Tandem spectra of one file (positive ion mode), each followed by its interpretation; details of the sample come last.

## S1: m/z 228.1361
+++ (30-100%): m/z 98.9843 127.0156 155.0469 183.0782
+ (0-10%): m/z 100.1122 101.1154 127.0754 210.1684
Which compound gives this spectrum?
Ion C8H23NO4P+, likely [M+NH4]+ of C8H19O4P; structure open. Class: Organic phosphoric acids and derivatives. Elutes at 329 s.
Fragment ions: 183.0782 C6H16O4P+ (C2H7N lost); 155.0469 C4H12O4P+ (C4H11N lost); 127.0156 C2H8O4P+ (C6H15N lost); 98.9843 H4O4P+ (C8H19N lost)
Chance of each structure for C8H19O4P [M+NH4]+: butyl diethyl phosphate, CCCCOP(=O)(OCC)OCC 0.40; diethyl 2-methylpropyl phosphate, CCOP(=O)(OCC)OCC(C)C 0.03; other 0.57

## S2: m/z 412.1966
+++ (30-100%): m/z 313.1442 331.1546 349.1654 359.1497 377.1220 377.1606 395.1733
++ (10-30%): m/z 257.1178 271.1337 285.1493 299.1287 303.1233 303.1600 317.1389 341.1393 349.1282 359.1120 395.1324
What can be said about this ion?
Ion C20H30NO8+, likely [M+NH4]+ of C20H26O8; structure open. Elutes at 330 s.
Fragment ions: 377.1606 C20H25O7+ (H2O + NH3 lost); 359.1497 C20H23O6+ (2 H2O + NH3 lost); 349.1654 C19H25O6+ (CH5NO2 lost); 349.1282 C18H21O7+ (C2H9NO lost); 341.1393 C20H21O5+ (H9NO3 lost); 331.1546 C19H23O5+ (CH7NO3 lost); 317.1389 C18H21O5+ (C2H9NO3 lost); 313.1442 C19H21O4+ (CH9NO4 lost); 303.1600 C18H23O4+ (C2H7NO4 lost); 303.1233 C17H19O5+ (C3H11NO3 lost); 299.1287 C18H19O4+ (C2H11NO4 lost); 285.1493 C18H21O3+ (C2H9NO5 lost); 271.1337 C17H19O3+ (C3H11NO5 lost)

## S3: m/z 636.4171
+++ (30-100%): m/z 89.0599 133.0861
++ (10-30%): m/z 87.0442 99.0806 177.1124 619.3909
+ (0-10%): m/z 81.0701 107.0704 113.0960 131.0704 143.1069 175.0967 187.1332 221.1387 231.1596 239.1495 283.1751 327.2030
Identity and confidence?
Ion C28H62NO14+, likely [M+NH4]+ of C28H58O14; structure open. Elutes at 334 s.
Fragment ions: 619.3909 C28H59O14+ (NH3 lost); 283.1751 C12H27O7+; 239.1495 C10H23O6+; 187.1332 C10H19O3+; 177.1124 C8H17O4+; 143.1069 C8H15O2+; 133.0861 C6H13O3+; 131.0704 C6H11O3+; 99.0806 C6H11O+; 89.0599 C4H9O2+; 87.0442 C4H7O2+; 81.0701 C6H9+

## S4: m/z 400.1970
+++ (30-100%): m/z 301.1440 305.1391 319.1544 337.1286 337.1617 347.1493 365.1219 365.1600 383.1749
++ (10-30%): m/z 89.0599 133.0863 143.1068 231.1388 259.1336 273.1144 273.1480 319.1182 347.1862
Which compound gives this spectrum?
Ion C19H30NO8+, likely [M+NH4]+ of C19H26O8; structure open. Elutes at 336 s.
Fragment ions: 365.1600 C19H25O7+ (H2O + NH3 lost); 347.1493 C19H23O6+ (2 H2O + NH3 lost); 337.1286 C17H21O7+ (C2H9NO lost); 319.1544 C18H23O5+ (CH7NO3 lost); 319.1182 C17H19O6+ (C2H11NO2 lost); 305.1391 C17H21O5+ (C2H9NO3 lost); 301.1440 C18H21O4+ (CH9NO4 lost); 273.1480 C17H21O3+ (C2H9NO5 lost); 259.1336 C16H19O3+ (C3H11NO5 lost); 231.1388 C15H19O2+ (C4H11NO6 lost); 143.1068 C8H15O2+; 133.0863 C6H13O3+; 89.0599 C4H9O2+

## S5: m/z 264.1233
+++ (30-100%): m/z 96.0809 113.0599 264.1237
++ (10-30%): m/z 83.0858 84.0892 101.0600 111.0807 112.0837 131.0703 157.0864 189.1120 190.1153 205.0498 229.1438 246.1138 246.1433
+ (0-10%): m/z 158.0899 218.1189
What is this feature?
The ion is C14H18NO4+. Elutes at 339 s.
Fragment ions: 264.1237 C14H18NO4+ (precursor); 205.0498 C11H9O4+ (C3H9N lost); 157.0864 C8H13O3+ (C6H5NO lost); 131.0703 C6H11O3+ (C8H7NO lost); 113.0599 C6H9O2+ (C8H9NO2 lost); 111.0807 C7H11O+ (C7H7NO3 lost); 101.0600 C5H9O2+ (C9H9NO2 lost); 96.0809 C6H10N+ (C8H8O4 lost); 83.0858 C6H11+ (C8H7NO4 lost)

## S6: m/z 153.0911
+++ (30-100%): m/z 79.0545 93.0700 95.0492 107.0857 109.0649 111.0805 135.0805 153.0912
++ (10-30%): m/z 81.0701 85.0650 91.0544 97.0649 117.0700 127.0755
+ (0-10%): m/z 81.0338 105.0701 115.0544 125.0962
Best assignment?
The ion is C9H13O2+. Possibly formed in the source. Elutes at 342 s.
Fragment ions: 153.0912 C9H13O2+ (precursor); 135.0805 C9H11O+ (H2O lost); 127.0755 C7H11O2+ (C2H2 lost); 125.0962 C8H13O+ (CO lost); 117.0700 C9H9+ (2 H2O lost); 111.0805 C7H11O+ (C2H2O lost); 109.0649 C7H9O+ (C2H4O lost); 107.0857 C8H11+ (CH2O2 lost); 105.0701 C8H9+ (CH4O2 lost); 97.0649 C6H9O+ (C3H4O lost); 95.0492 C6H7O+ (C3H6O lost); 93.0700 C7H9+ (C2H4O2 lost); 91.0544 C7H7+ (C2H6O2 lost); 85.0650 C5H9O+ (C4H4O lost); 81.0701 C6H9+ (C3H4O2 lost); 81.0338 C5H5O+ (C4H8O lost); 79.0545 C6H7+ (C3H6O2 lost)

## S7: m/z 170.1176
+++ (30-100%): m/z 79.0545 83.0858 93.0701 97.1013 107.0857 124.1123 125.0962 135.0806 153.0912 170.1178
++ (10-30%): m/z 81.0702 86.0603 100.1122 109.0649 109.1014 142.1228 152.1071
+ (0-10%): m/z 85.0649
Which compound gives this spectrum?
The ion is C9H16NO2+. Possibly formed in the source. Elutes at 342 s.
Fragment ions: 170.1178 C9H16NO2+ (precursor); 153.0912 C9H13O2+ (NH3 lost); 152.1071 C9H14NO+ (H2O lost); 142.1228 C8H16NO+ (CO lost); 135.0806 C9H11O+ (H2O + NH3 lost); 125.0962 C8H13O+ (CH3NO lost); 124.1123 C8H14N+ (CH2O2 lost); 109.1014 C8H13+ (CH3NO2 lost); 109.0649 C7H9O+ (C2H7NO lost); 107.0857 C8H11+ (CH5NO2 lost); 100.1122 C6H14N+ (C3H2O2 lost); 97.1013 C7H13+ (C2H3NO2 lost); 93.0701 C7H9+ (C2H7NO2 lost); 86.0603 C4H8NO+ (C5H8O lost); 85.0649 C5H9O+ (C4H7NO lost); 83.0858 C6H11+ (C3H5NO2 lost); 81.0702 C6H9+ (C3H7NO2 lost); 79.0545 C6H7+ (C3H9NO2 lost)

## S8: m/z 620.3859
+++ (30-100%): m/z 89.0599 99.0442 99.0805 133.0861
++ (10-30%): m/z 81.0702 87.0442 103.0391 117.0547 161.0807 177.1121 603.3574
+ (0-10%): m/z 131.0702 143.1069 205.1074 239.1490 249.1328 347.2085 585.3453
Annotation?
Ion C27H58NO14+, likely [M+NH4]+ of C27H54O14; structure open. Elutes at 343 s.
Fragment ions: 249.1328 C11H21O6+; 239.1490 C10H23O6+; 205.1074 C9H17O5+; 177.1121 C8H17O4+; 161.0807 C7H13O4+; 143.1069 C8H15O2+; 133.0861 C6H13O3+; 131.0702 C6H11O3+; 117.0547 C5H9O3+; 103.0391 C4H7O3+; 99.0805 C6H11O+; 99.0442 C5H7O2+; 89.0599 C4H9O2+; 87.0442 C4H7O2+; 81.0702 C6H9+

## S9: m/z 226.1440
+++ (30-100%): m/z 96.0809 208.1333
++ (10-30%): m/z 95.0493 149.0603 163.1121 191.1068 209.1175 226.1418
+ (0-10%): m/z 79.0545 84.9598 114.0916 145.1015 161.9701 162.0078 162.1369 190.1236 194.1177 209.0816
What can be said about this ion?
The ion is C12H20NO3+. Elutes at 344 s.
Fragment ions: 226.1418 C12H20NO3+ (precursor); 209.1175 C12H17O3+ (NH3 lost); 208.1333 C12H18NO2+ (H2O lost); 194.1177 C11H16NO2+ (CH4O lost); 191.1068 C12H15O2+ (H2O + NH3 lost); 190.1236 C12H16NO+ (2 H2O lost); 163.1121 C11H15O+ (CH5NO2 lost); 149.0603 C9H9O2+ (C3H11NO lost); 145.1015 C11H13+ (CH7NO3 lost); 114.0916 C6H12NO+ (C6H8O2 lost); 96.0809 C6H10N+ (C6H10O3 lost); 95.0493 C6H7O+ (C6H13NO2 lost)

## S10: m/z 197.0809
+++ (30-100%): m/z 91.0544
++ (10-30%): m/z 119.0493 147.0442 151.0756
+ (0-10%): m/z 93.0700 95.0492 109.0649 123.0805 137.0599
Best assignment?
Ion C10H13O4+, likely [M+H]+ of C10H12O4; structure open. Elutes at 344 s.
Fragment ions: 151.0756 C9H11O2+ (CH2O2 lost); 147.0442 C9H7O2+ (CH6O2 lost); 137.0599 C8H9O2+ (C2H4O2 lost); 119.0493 C8H7O+ (C2H6O3 lost); 109.0649 C7H9O+ (C3H4O3 lost); 95.0492 C6H7O+ (C4H6O3 lost); 93.0700 C7H9+ (C3H4O4 lost); 91.0544 C7H7+ (C3H6O4 lost)

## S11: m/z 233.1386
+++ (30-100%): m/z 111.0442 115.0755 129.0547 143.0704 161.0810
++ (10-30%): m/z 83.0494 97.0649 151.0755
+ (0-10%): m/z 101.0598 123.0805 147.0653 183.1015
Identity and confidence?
Ion C11H21O5+, likely [M+H]+ of C11H20O5; structure open. Elutes at 346 s.
Fragment ions: 161.0810 C7H13O4+ (C4H8O lost); 151.0755 C9H11O2+ (C2H10O3 lost); 147.0653 C6H11O4+ (C5H10O lost); 143.0704 C7H11O3+ (C4H10O2 lost); 129.0547 C6H9O3+ (C5H12O2 lost); 123.0805 C8H11O+ (C3H10O4 lost); 115.0755 C6H11O2+ (C5H10O3 lost); 111.0442 C6H7O2+ (C5H14O3 lost); 101.0598 C5H9O2+ (C6H12O3 lost); 97.0649 C6H9O+ (C5H12O4 lost); 83.0494 C5H7O+ (C6H14O4 lost)
Chance of each structure for C11H20O5 [M+H]+: 6-O-(4-hydroxybutyl) 1-O-methyl hexanedioate, COC(=O)CCCCC(=O)OCCCCO 0.26; 7-(4-hydroxybutoxy)-7-oxoheptanoic acid, O=C(O)CCCCCC(=O)OCCCCO 0.16; neopentyl glycol adipate, CC(C)(CO)COC(=O)CCCCC(=O)O 0.03; other 0.55

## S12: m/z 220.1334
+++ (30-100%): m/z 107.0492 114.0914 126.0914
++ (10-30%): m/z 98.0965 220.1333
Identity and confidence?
Ion C13H18NO2+, likely [M+H]+ of C13H17NO2; structure open. Elutes at 348 s.
Fragment ions: 220.1333 C13H18NO2+ (precursor); 126.0914 C7H12NO+ (C6H6O lost); 114.0914 C6H12NO+ (C7H6O lost); 107.0492 C7H7O+ (C6H11NO lost); 98.0965 C6H12N+ (C7H6O2 lost)

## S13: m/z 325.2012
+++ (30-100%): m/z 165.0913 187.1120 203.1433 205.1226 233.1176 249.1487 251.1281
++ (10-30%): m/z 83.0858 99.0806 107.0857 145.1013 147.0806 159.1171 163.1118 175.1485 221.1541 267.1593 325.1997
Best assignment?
The ion is C18H29O5+. Elutes at 348 s.
Fragment ions: 325.1997 C18H29O5+ (precursor); 267.1593 C15H23O4+ (C3H6O lost); 251.1281 C14H19O4+ (C4H10O lost); 249.1487 C15H21O3+ (C3H8O2 lost); 221.1541 C14H21O2+ (C4H8O3 lost); 205.1226 C13H17O2+ (C5H12O3 lost); 203.1433 C14H19O+ (C4H10O4 lost); 175.1485 C13H19+ (C5H10O5 lost); 165.0913 C10H13O2+ (C8H16O3 lost); 163.1118 C11H15O+ (C7H14O4 lost); 159.1171 C12H15+ (C6H14O5 lost); 147.0806 C10H11O+ (C8H18O4 lost); 145.1013 C11H13+ (C7H16O5 lost); 107.0857 C8H11+; 99.0806 C6H11O+; 83.0858 C6H11+

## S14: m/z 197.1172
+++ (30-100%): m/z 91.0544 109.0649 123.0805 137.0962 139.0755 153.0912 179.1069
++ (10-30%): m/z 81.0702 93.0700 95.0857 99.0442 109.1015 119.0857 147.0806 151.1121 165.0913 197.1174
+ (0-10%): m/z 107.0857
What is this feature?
The ion is C11H17O3+. Elutes at 350 s.
Fragment ions: 197.1174 C11H17O3+ (precursor); 179.1069 C11H15O2+ (H2O lost); 165.0913 C10H13O2+ (CH4O lost); 153.0912 C9H13O2+ (C2H4O lost); 151.1121 C10H15O+ (CH2O2 lost); 147.0806 C10H11O+ (CH6O2 lost); 139.0755 C8H11O2+ (C3H6O lost); 137.0962 C9H13O+ (C2H4O2 lost); 123.0805 C8H11O+ (C3H6O2 lost); 119.0857 C9H11+ (C2H6O3 lost); 109.1015 C8H13+ (C3H4O3 lost); 109.0649 C7H9O+ (C4H8O2 lost); 107.0857 C8H11+ (C3H6O3 lost); 99.0442 C5H7O2+ (C6H10O lost); 95.0857 C7H11+ (C4H6O3 lost); 93.0700 C7H9+ (C4H8O3 lost); 91.0544 C7H7+ (C4H10O3 lost); 81.0702 C6H9+ (C5H8O3 lost)

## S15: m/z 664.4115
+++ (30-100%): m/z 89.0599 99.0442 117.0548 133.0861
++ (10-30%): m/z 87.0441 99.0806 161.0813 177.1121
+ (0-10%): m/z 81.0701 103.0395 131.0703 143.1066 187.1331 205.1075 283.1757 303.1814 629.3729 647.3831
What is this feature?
Ion C29H62NO15+, likely [M+NH4]+ of C29H58O15; structure open. Elutes at 351 s.
Fragment ions: 303.1814 C15H27O6+; 283.1757 C12H27O7+; 205.1075 C9H17O5+; 187.1331 C10H19O3+; 177.1121 C8H17O4+; 161.0813 C7H13O4+; 143.1066 C8H15O2+; 133.0861 C6H13O3+; 131.0703 C6H11O3+; 117.0548 C5H9O3+; 103.0395 C4H7O3+; 99.0806 C6H11O+; 99.0442 C5H7O2+; 89.0599 C4H9O2+; 87.0441 C4H7O2+; 81.0701 C6H9+

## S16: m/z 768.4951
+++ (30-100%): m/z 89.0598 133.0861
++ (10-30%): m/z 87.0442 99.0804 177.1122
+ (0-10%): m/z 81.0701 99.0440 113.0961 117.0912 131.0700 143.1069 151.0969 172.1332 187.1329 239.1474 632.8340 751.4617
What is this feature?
Ion C34H74NO17+, likely [M+NH4]+ of C34H70O17; structure open. Elutes at 353 s.
Fragment ions: 187.1329 C10H19O3+; 177.1122 C8H17O4+; 143.1069 C8H15O2+; 133.0861 C6H13O3+; 131.0700 C6H11O3+; 99.0804 C6H11O+; 89.0598 C4H9O2+; 87.0442 C4H7O2+
Chance of each structure for C34H70O17 [M+NH4]+: CCC(CO)(COCCOCCOCCOCCOCCOCCOCCO)COCCOCCOCCOCCOCCOCCOCCO (in silico) 0.07; CCC(COCCOCCOCCOCCO)(COCCOCCOCCOCCOCCO)COCCOCCOCCOCCOCCO (in silico) 0.04; other 0.89

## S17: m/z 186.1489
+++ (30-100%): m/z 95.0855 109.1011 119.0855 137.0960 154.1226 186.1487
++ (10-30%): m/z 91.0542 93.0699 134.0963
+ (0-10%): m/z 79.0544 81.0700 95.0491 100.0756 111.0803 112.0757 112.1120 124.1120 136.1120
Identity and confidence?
The ion is C10H20NO2+. Elutes at 353 s.
Fragment ions: 186.1487 C10H20NO2+ (precursor); 154.1226 C9H16NO+ (CH4O lost); 137.0960 C9H13O+ (CH7NO lost); 136.1120 C9H14N+ (CH6O2 lost); 134.0963 C9H12N+ (CH8O2 lost); 119.0855 C9H11+ (CH9NO2 lost); 112.1120 C7H14N+ (C3H6O2 lost); 109.1011 C8H13+ (C2H7NO2 lost); 100.0756 C5H10NO+ (C5H10O lost); 95.0855 C7H11+ (C3H9NO2 lost); 93.0699 C7H9+ (C3H11NO2 lost); 91.0542 C7H7+ (C3H13NO2 lost); 81.0700 C6H9+ (C4H11NO2 lost); 79.0544 C6H7+ (C4H13NO2 lost)

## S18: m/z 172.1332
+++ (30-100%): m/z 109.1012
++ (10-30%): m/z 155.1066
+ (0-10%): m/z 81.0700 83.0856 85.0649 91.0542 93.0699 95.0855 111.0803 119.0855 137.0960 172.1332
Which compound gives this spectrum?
Ion C9H18NO2+, likely [M+NH4]+ of C9H14O2; structure open. Elutes at 353 s.
Fragment ions: 172.1332 C9H18NO2+ (precursor); 155.1066 C9H15O2+ (NH3 lost); 137.0960 C9H13O+ (H2O + NH3 lost); 119.0855 C9H11+ (2 H2O + NH3 lost); 111.0803 C7H11O+ (C2H7NO lost); 109.1012 C8H13+ (CH5NO2 lost); 95.0855 C7H11+ (C2H7NO2 lost); 83.0856 C6H11+ (C3H7NO2 lost); 81.0700 C6H9+ (C3H9NO2 lost)

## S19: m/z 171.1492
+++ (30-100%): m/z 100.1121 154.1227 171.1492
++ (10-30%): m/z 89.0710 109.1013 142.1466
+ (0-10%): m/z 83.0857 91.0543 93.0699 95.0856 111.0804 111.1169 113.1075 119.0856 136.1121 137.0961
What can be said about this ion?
Ion C9H19N2O+, likely [M+H]+ of C9H18N2O; structure open. Elutes at 354 s.
Fragment ions: 171.1492 C9H19N2O+ (precursor); 154.1227 C9H16NO+ (NH3 lost); 113.1075 C6H13N2+ (C3H6O lost); 109.1013 C8H13+ (CH6N2O lost); 100.1121 C6H14N+ (C3H5NO lost); 89.0710 C3H9N2O+ (C6H10 lost)
Chance of each structure for C9H18N2O [M+H]+: 2-[1-(aminomethyl)cyclohexyl]acetamide, NCC1(CC(N)=O)CCCCC1 0.18; 7-(3-aminopropyl)azepan-2-one, NCCCC1CCCCC(=O)N1 0.03; other 0.79

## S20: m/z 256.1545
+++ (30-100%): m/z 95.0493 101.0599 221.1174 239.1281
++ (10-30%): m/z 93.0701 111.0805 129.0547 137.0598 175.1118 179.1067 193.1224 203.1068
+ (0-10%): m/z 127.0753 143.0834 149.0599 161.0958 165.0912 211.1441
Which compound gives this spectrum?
Ion C13H22NO4+, likely [M+NH4]+ of C13H18O4; structure open. Elutes at 356 s.
Fragment ions: 239.1281 C13H19O4+ (NH3 lost); 221.1174 C13H17O3+ (H2O + NH3 lost); 203.1068 C13H15O2+ (2 H2O + NH3 lost); 193.1224 C12H17O2+ (CH5NO2 lost); 179.1067 C11H15O2+ (C2H7NO2 lost); 175.1118 C12H15O+ (CH7NO3 lost); 165.0912 C10H13O2+ (C3H9NO2 lost); 161.0958 C11H13O+ (C2H9NO3 lost); 137.0598 C8H9O2+ (C5H13NO2 lost); 129.0547 C6H9O3+ (C7H13NO lost); 127.0753 C7H11O2+ (C6H11NO2 lost); 111.0805 C7H11O+ (C6H11NO3 lost); 101.0599 C5H9O2+ (C8H13NO2 lost); 95.0493 C6H7O+ (C7H15NO3 lost); 93.0701 C7H9+ (C6H13NO4 lost)

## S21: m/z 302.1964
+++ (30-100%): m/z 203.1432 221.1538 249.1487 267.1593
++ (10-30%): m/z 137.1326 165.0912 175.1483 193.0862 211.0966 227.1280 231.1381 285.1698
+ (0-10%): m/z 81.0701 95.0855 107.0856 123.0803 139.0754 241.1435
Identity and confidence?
Ion C15H28NO5+, likely [M+NH4]+ of C15H24O5; structure open. Elutes at 358 s.
Fragment ions: 285.1698 C15H25O5+ (NH3 lost); 267.1593 C15H23O4+ (H2O + NH3 lost); 249.1487 C15H21O3+ (2 H2O + NH3 lost); 241.1435 C13H21O4+ (C2H7NO lost); 231.1381 C15H19O2+ (H9NO3 lost); 227.1280 C12H19O4+ (C3H9NO lost); 221.1538 C14H21O2+ (CH7NO3 lost); 203.1432 C14H19O+ (CH9NO4 lost); 175.1483 C13H19+ (C2H9NO5 lost); 165.0912 C10H13O2+ (C5H15NO3 lost); 139.0754 C8H11O2+ (C7H17NO3 lost); 137.1326 C10H17+ (C5H11NO5 lost); 123.0803 C8H11O+ (C7H17NO4 lost); 107.0856 C8H11+ (C7H17NO5 lost); 95.0855 C7H11+; 81.0701 C6H9+

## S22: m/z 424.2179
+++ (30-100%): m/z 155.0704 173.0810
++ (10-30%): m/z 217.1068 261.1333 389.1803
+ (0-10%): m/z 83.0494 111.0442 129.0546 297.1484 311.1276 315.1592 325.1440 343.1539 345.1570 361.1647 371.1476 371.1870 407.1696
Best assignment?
Ion C18H34NO10+, likely [M+NH4]+ of C18H30O10; structure open. Elutes at 359 s.
Fragment ions: 389.1803 C18H29O9+ (H2O + NH3 lost); 261.1333 C12H21O6+ (C6H13NO4 lost); 217.1068 C10H17O5+; 173.0810 C8H13O4+; 155.0704 C8H11O3+; 111.0442 C6H7O2+
Chance of each structure for C18H30O10 [M+NH4]+: O=C(O)CCCCC(=O)OCCOCCOCCOC(=O)CCCCC(=O)O 0.30; O=C(CCCCC(=O)OCCOC(=O)CCCCC(=O)OCCO)OCCO 0.05; O=C(O)CCCCC(=O)OCCOCCOC(=O)CCCCC(=O)OCCO (in silico) 0.03; other 0.62

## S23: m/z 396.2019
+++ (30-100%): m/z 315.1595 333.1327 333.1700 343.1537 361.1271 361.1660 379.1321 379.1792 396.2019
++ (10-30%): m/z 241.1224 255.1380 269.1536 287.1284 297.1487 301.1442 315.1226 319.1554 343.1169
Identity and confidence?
Ion C20H30NO7+, likely [M+NH4]+ of C20H26O7; structure open. Elutes at 361 s.
Fragment ions: 396.2019 C20H30NO7+ (precursor); 361.1660 C20H25O6+ (H2O + NH3 lost); 343.1537 C20H23O5+ (2 H2O + NH3 lost); 333.1700 C19H25O5+ (CH5NO2 lost); 333.1327 C18H21O6+ (C2H9NO lost); 315.1595 C19H23O4+ (CH7NO3 lost); 315.1226 C18H19O5+ (C2H11NO2 lost); 301.1442 C18H21O4+ (C2H9NO3 lost); 297.1487 C19H21O3+ (CH9NO4 lost); 287.1284 C17H19O4+ (C3H11NO3 lost); 269.1536 C18H21O2+ (C2H9NO5 lost); 255.1380 C17H19O2+ (C3H11NO5 lost)

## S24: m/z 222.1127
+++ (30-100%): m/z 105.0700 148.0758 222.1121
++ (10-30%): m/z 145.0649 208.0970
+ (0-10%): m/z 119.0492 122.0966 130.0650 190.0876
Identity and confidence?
Ion C12H16NO3+, likely [M+H]+ of C12H15NO3; structure open. Elutes at 363 s.
Fragment ions: 222.1121 C12H16NO3+ (precursor); 208.0970 C11H14NO3+ (CH2 lost); 148.0758 C9H10NO+ (C3H6O2 lost); 145.0649 C10H9O+ (C2H7NO2 lost); 122.0966 C8H12N+ (C4H4O3 lost); 119.0492 C8H7O+ (C4H9NO2 lost); 105.0700 C8H9+ (C4H7NO3 lost)
Chance of each structure for C12H15NO3 [M+H]+: methyl 3-oxo-3-(2-phenylethylamino)propanoate, COC(=O)CC(=O)NCCc1ccccc1 0.18; O=C(O)CCC(=O)NCCc1ccccc1 0.04; other 0.78

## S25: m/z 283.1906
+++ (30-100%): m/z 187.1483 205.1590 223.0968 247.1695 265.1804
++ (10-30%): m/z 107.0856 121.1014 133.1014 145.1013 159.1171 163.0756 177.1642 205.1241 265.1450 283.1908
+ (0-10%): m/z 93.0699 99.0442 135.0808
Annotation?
Ion C16H27O4+, likely [M+H]+ of C16H26O4; structure open. Elutes at 364 s.
Fragment ions: 283.1908 C16H27O4+ (precursor); 265.1804 C16H25O3+ (H2O lost); 247.1695 C16H23O2+ (2 H2O lost); 205.1590 C14H21O+ (C2H6O3 lost); 187.1483 C14H19+ (C2H8O4 lost); 177.1642 C13H21+ (C3H6O4 lost); 145.1013 C11H13+ (C5H14O4 lost); 135.0808 C9H11O+ (C7H16O3 lost); 133.1014 C10H13+ (C6H14O4 lost); 121.1014 C9H13+ (C7H14O4 lost); 107.0856 C8H11+ (C8H16O4 lost); 99.0442 C5H7O2+ (C11H20O2 lost); 93.0699 C7H9+ (C9H18O4 lost)

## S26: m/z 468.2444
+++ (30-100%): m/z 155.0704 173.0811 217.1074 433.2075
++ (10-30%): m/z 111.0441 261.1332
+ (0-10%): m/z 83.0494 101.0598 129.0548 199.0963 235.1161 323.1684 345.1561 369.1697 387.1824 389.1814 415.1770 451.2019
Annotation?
Ion C20H38NO11+, likely [M+NH4]+ of C20H34O11; structure open. Elutes at 364 s.
Fragment ions: 433.2075 C20H33O10+ (H2O + NH3 lost); 389.1814 C18H29O9+ (C2H9NO2 lost); 261.1332 C12H21O6+; 217.1074 C10H17O5+; 199.0963 C10H15O4+; 173.0811 C8H13O4+; 155.0704 C8H11O3+; 129.0548 C6H9O3+; 111.0441 C6H7O2+; 101.0598 C5H9O2+; 83.0494 C5H7O+
Chance of each structure for C20H34O11 [M+NH4]+: O=C(O)CCCCC(=O)OCCOCCOCCOCCOC(=O)CCCCC(=O)O 0.07; O=C(CCCCC(=O)OCCOCCOC(=O)CCCCC(=O)OCCO)OCCO (in silico) 0.05; other 0.88

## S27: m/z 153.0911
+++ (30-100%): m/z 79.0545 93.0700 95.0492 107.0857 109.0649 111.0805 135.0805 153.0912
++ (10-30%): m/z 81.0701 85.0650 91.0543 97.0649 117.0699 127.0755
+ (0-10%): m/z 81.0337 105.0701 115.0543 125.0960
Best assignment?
The ion is C9H13O2+. Elutes at 364 s.
Fragment ions: 153.0912 C9H13O2+ (precursor); 135.0805 C9H11O+ (H2O lost); 127.0755 C7H11O2+ (C2H2 lost); 117.0699 C9H9+ (2 H2O lost); 111.0805 C7H11O+ (C2H2O lost); 109.0649 C7H9O+ (C2H4O lost); 107.0857 C8H11+ (CH2O2 lost); 105.0701 C8H9+ (CH4O2 lost); 97.0649 C6H9O+ (C3H4O lost); 95.0492 C6H7O+ (C3H6O lost); 93.0700 C7H9+ (C2H4O2 lost); 91.0543 C7H7+ (C2H6O2 lost); 85.0650 C5H9O+ (C4H4O lost); 81.0701 C6H9+ (C3H4O2 lost); 81.0337 C5H5O+ (C4H8O lost); 79.0545 C6H7+ (C3H6O2 lost)

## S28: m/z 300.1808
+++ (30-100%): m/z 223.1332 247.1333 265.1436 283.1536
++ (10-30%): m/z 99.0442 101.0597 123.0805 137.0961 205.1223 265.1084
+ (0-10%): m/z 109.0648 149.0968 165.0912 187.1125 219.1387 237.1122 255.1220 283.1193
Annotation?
Ion C15H26NO5+, likely [M+NH4]+ of C15H22O5; structure open. Elutes at 366 s.
Fragment ions: 283.1536 C15H23O5+ (NH3 lost); 265.1436 C15H21O4+ (H2O + NH3 lost); 255.1220 C13H19O5+ (C2H7N lost); 247.1333 C15H19O3+ (2 H2O + NH3 lost); 237.1122 C13H17O4+ (C2H9NO lost); 223.1332 C13H19O3+ (C2H7NO2 lost); 219.1387 C14H19O2+ (CH7NO3 lost); 205.1223 C13H17O2+ (C2H9NO3 lost); 187.1125 C13H15O+ (C2H11NO4 lost); 165.0912 C10H13O2+ (C5H13NO3 lost); 149.0968 C10H13O+ (C5H13NO4 lost); 137.0961 C9H13O+ (C6H13NO4 lost); 123.0805 C8H11O+ (C7H15NO4 lost); 109.0648 C7H9O+ (C8H17NO4 lost); 101.0597 C5H9O2+ (C10H17NO3 lost); 99.0442 C5H7O2+
Chance of each structure for C15H22O5 [M+NH4]+: 2,5,8,11,14-Pentadecanepentone, CC(=O)CCC(=O)CCC(=O)CCC(=O)CCC(C)=O 0.13; other 0.87

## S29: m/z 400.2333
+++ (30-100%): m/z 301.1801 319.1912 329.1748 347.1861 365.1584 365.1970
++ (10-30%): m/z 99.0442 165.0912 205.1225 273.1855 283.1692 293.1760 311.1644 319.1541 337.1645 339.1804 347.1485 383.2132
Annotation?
Ion C20H34NO7+, likely [M+NH4]+ of C20H30O7; structure open. Elutes at 366 s.
Fragment ions: 365.1970 C20H29O6+ (H2O + NH3 lost); 347.1861 C20H27O5+ (2 H2O + NH3 lost); 339.1804 C18H27O6+ (C2H7NO lost); 337.1645 C18H25O6+ (C2H9NO lost); 329.1748 C20H25O4+ (H9NO3 lost); 319.1912 C19H27O4+ (CH7NO3 lost); 319.1541 C18H23O5+ (C2H11NO2 lost); 311.1644 C20H23O3+ (H11NO4 lost); 301.1801 C19H25O3+ (CH9NO4 lost); 293.1760 C17H25O4+ (C3H9NO3 lost); 283.1692 C19H23O2+ (CH11NO5 lost); 273.1855 C18H25O2+ (C2H9NO5 lost); 205.1225 C13H17O2+ (C7H17NO5 lost); 165.0912 C10H13O2+; 99.0442 C5H7O2+

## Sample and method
Source given for the study: environmental samples
Mass spectrometer: Q Exactive
Material: reef water dissolved organic matter
Setting: coral reef
Project: Moorea2021 Diel PearlJam Recharge
Keywords: Coral reefs, DOM
